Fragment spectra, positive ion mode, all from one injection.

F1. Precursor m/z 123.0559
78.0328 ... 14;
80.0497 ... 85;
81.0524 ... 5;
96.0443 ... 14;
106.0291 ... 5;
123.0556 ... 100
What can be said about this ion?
Fragments: 96.0443 C5H6NO+, 80.0497 C5H6N+, 78.0328 C5H4N+. C6H6N2O, seen as [M+H]+; assigned to Nicotinamide, NC(=O)c1cccnc1. Likely class: Pyridines and derivatives. Confidence 0.91. Retention 1.8 min.
Structure candidates for C6H6N2O [M+H]+, most likely first: Nicotinamide, NC(=O)c1cccnc1 0.91 | not listed 0.09

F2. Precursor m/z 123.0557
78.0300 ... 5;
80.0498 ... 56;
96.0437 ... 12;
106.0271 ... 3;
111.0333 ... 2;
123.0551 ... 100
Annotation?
Peaks explained: 106.0271 C6H4NO+, 96.0437 C5H6NO+, 80.0498 C5H6N+. C6H6N2O, seen as [M+H]+; assigned to Nicotinamide, NC(=O)c1cccnc1. Confidence 0.90. Retention 1.8 min.
Structure candidates for C6H6N2O [M+H]+, most likely first: Nicotinamide, NC(=O)c1cccnc1 0.90 | not listed 0.10

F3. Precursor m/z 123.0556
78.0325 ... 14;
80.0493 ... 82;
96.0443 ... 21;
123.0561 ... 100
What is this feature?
Assigned ions: 96.0443 C5H6NO+, 80.0493 C5H6N+, 78.0325 C5H4N+. C6H6N2O, seen as [M+H]+; assigned to Nicotinamide, NC(=O)c1cccnc1. Confidence 0.91. Retention 2.0 min.
Structure candidates for C6H6N2O [M+H]+, most likely first: Nicotinamide, NC(=O)c1cccnc1 0.91 | not listed 0.09

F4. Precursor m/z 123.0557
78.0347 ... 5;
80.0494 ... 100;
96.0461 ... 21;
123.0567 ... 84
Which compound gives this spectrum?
Main product ions: 96.0461 C5H6NO+, 80.0494 C5H6N+, 78.0347 C5H4N+. C6H6N2O, seen as [M+H]+; assigned to Nicotinamide, NC(=O)c1cccnc1. Likely class: Pyridines and derivatives. Confidence 0.90. Retention 2.1 min.
Structure candidates for C6H6N2O [M+H]+, most likely first: Nicotinamide, NC(=O)c1cccnc1 0.90 | not listed 0.10

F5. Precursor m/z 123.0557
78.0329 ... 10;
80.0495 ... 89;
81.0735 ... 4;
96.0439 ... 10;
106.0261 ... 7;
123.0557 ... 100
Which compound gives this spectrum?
C6H6N2O, seen as [M+H]+; assigned to Nicotinamide, NC(=O)c1cccnc1. Confidence 0.90. Retention 2.1 min.
Structure candidates for C6H6N2O [M+H]+, most likely first: Nicotinamide, NC(=O)c1cccnc1 0.90 | not listed 0.10

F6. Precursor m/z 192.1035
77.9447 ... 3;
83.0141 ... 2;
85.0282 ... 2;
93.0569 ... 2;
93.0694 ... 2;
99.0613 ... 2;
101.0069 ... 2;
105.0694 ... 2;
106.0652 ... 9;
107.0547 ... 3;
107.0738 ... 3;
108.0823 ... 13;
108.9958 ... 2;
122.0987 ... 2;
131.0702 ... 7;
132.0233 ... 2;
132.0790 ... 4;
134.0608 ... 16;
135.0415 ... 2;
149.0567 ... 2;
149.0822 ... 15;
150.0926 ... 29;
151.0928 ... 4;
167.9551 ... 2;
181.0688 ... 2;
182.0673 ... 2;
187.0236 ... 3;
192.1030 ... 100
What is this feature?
Main product ions: 150.0926 C9H12NO+, 134.0608 C8H8NO+, 108.0823 C7H10N+, 106.0652 C7H8N+, 105.0694 C8H9+, 83.0141 C4H3O2+. Ion formula C11H14NO2+; adduct and structure open. Confidence 1.00. Retention 2.4 min.

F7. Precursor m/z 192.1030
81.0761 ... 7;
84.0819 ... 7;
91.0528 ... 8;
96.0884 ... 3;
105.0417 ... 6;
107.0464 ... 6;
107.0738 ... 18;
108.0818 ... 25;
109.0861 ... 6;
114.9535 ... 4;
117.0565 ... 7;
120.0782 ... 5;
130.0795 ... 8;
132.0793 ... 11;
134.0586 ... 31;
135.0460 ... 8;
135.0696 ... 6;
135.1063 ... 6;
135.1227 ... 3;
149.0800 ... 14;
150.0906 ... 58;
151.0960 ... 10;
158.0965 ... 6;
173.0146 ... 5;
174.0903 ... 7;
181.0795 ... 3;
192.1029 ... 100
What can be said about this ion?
Peaks explained: 150.0906 C9H12NO+, 135.0460 C8H7O2+, 134.0586 C8H8NO+, 132.0793 C9H10N+, 108.0818 C7H10N+, 91.0528 C7H7+. Ion formula C11H14NO2+; adduct and structure open. Likely class: Pyridines and derivatives. Confidence 1.00. Retention 2.4 min.

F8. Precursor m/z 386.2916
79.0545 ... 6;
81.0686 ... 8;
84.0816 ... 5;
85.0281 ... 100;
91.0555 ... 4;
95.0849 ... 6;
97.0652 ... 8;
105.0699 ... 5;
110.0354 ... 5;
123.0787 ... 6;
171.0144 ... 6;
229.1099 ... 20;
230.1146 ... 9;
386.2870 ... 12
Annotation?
Assigned ions: 229.1099 C11H17O5+, 85.0281 C4H5O2+. Lipid: CAR 14:1;O (C21H39NO5, [M+H]+). Only the carbons, unsaturation and extra oxygens of the chain are known. Retention 2.6 min.

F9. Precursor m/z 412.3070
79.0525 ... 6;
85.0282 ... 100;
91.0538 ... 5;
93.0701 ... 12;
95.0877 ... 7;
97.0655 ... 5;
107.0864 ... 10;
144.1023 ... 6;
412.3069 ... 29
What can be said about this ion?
Main product ions: 144.1023 C7H14NO2+, 107.0864 C8H11+, 97.0655 C6H9O+, 93.0701 C7H9+, 85.0282 C4H5O2+, 79.0525 C6H7+. Lipid: CAR 16:2;O (C23H41NO5, [M+H]+). Retention 2.6 min.

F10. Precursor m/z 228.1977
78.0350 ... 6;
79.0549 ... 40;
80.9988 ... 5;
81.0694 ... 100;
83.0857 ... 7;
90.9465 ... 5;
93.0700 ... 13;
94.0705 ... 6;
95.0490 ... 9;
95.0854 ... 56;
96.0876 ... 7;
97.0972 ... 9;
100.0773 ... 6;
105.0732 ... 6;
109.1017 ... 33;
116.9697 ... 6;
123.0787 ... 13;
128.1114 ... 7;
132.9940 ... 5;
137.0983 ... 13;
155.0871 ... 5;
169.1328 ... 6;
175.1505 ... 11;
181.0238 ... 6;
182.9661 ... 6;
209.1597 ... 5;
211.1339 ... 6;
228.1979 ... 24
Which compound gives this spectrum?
Fragment formulas: 95.0854 C7H11+, 81.0694 C6H9+, 79.0549 C6H7+. Ion formula C13H26NO2+; adduct and structure open. Confidence 0.98. Retention 2.7 min.

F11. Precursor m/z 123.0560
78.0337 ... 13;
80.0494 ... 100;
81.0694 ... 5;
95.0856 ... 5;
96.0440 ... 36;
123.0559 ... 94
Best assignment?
The precursor loses CHN (hydrogen cyanide) to 96.0440. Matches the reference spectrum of Nicotinamide. Formula C6H6N2O, ion [M+H]+, structure N=C(O)c1cccnc1. The spectrum does not separate it from Isonicotinamide (NC(=O)c1ccncc1). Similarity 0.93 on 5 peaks. Retention 2.7 min.

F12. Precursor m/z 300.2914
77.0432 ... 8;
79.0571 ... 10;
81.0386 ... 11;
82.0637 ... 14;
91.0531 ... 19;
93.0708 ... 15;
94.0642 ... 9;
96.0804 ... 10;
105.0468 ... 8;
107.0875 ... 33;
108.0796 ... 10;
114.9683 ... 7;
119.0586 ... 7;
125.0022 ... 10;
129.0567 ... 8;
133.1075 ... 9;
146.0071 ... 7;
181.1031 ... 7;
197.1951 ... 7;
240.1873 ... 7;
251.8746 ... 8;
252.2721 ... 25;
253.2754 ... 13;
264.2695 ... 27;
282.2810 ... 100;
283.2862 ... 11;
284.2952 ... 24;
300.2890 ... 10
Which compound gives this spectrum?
Fragment formulas: 282.2810 C18H36NO+, 264.2695 C18H34N+, 107.0875 C8H11+, 93.0708 C7H9+, 91.0531 C7H7+, 82.0637 C5H8N+. Ion formula C18H38NO2+; adduct and structure open. Confidence 0.98. Retention 2.9 min.

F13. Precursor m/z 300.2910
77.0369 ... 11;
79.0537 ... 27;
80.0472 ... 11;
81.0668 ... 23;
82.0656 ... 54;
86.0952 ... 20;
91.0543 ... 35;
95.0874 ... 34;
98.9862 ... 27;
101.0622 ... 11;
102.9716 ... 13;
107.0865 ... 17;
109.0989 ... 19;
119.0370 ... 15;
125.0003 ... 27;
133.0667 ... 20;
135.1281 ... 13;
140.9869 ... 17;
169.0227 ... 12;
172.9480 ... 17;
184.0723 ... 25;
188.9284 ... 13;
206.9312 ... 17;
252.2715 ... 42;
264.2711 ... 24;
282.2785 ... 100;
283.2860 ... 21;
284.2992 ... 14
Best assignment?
Assigned ions: 282.2785 C18H36NO+, 252.2715 C17H34N+, 82.0656 C5H8N+. Ion formula C18H38NO2+; adduct and structure open. Confidence 0.98. Retention 2.9 min.

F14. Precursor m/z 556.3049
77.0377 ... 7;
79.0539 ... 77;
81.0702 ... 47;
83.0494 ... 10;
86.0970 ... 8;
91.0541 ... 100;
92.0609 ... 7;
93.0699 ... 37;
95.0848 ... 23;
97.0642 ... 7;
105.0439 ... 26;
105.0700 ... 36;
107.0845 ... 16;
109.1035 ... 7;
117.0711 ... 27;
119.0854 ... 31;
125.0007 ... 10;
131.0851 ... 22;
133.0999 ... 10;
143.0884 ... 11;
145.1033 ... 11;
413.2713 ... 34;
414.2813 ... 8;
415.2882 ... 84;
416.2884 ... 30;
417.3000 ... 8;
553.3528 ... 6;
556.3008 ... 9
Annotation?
Fragment formulas: 415.2882 C26H39O4+, 91.0541 C7H7+, 81.0702 C6H9+, 79.0539 C6H7+. Ion formula C28H47NO8P+; adduct and structure open. Confidence 0.97. Retention 3.2 min.

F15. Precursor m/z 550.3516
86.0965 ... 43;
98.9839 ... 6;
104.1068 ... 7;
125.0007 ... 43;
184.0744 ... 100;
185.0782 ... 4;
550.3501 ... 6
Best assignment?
Ion formula C27H53NO8P+; adduct and structure open. Confidence 1.00. Retention 3.2 min.

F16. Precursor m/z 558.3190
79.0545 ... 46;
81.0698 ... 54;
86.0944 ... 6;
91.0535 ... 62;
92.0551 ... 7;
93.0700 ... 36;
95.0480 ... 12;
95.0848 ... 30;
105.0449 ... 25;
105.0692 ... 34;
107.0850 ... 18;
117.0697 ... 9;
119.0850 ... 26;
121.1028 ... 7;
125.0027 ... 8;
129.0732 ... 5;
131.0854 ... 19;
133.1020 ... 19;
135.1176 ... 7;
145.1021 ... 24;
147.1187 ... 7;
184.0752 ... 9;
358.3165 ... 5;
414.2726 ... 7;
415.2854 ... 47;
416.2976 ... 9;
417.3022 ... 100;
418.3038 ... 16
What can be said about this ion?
Fragment formulas: 417.3022 C26H41O4+, 91.0535 C7H7+. Ion formula C28H49NO8P+; adduct and structure open. Confidence 0.99. Retention 3.2 min.

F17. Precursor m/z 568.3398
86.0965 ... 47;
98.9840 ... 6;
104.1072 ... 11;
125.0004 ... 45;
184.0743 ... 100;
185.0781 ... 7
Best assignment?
Peaks explained: 104.1072 C5H14NO+, 86.0965 C5H12N+. [M+H]+ of LPC 22:6, C30H50NO7P (rule-based lipid annotation). Double-bond position and branching are not determined. Retention 3.2 min.

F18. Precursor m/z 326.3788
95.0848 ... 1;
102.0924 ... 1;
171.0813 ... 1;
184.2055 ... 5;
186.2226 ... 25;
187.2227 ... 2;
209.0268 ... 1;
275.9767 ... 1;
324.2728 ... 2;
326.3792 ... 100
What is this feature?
Main product ions: 186.2226 C12H28N+, 184.2055 C12H26N+. Didecyl-dimethylammonium, CCCCCCCCCC[N+](C)(C)CCCCCCCCCC or a close isomer (C22H48N, [M]+). Confidence 1.00. Retention 3.2 min.
Structure candidates for C22H48N [M]+, most likely first: Didecyl-dimethylammonium, CCCCCCCCCC[N+](C)(C)CCCCCCCCCC 0.43 | not listed 0.57

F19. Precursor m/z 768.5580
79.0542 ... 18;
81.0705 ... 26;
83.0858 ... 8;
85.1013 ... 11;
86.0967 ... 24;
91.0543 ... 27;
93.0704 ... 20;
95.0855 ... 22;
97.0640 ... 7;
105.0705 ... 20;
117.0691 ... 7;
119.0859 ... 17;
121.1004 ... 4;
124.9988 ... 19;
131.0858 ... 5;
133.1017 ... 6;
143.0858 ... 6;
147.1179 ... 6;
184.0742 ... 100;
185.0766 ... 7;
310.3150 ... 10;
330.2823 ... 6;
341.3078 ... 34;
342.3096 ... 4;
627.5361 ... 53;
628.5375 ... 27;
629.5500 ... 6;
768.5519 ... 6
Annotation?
Main product ions: 627.5361 C41H71O4+, 341.3078 C21H41O3+, 91.0543 C7H7+, 81.0705 C6H9+. Ion formula C43H79NO8P+; adduct and structure open. Confidence 0.96. Retention 3.3 min.

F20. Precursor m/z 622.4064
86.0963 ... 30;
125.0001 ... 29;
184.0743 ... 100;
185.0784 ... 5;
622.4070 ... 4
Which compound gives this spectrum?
C31H61NO9P+; most likely C31H61NO9P as [M]+. No structure assigned. Confidence 0.96. Retention 3.3 min.

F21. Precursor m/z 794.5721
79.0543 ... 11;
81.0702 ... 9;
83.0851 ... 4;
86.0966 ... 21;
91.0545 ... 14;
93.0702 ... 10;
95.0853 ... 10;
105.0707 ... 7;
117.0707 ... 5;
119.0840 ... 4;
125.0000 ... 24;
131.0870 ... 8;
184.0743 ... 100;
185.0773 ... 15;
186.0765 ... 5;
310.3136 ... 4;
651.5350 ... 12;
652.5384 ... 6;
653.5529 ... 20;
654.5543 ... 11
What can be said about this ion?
Fragments: 91.0545 C7H7+, 86.0966 C5H12N+, 79.0543 C6H7+. Ion formula C45H81NO8P+; adduct and structure open. Confidence 0.99. Retention 3.3 min.

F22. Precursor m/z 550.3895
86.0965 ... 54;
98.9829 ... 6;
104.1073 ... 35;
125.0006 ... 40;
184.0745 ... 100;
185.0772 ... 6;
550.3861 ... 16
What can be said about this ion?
Main product ions: 104.1073 C5H14NO+, 98.9829 H4O4P+, 86.0965 C5H12N+. Ion formula C28H57NO7P+; adduct and structure open. Confidence 1.00. Retention 3.3 min.

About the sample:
Species: Mus musculus
Instrument: maXis
Preparation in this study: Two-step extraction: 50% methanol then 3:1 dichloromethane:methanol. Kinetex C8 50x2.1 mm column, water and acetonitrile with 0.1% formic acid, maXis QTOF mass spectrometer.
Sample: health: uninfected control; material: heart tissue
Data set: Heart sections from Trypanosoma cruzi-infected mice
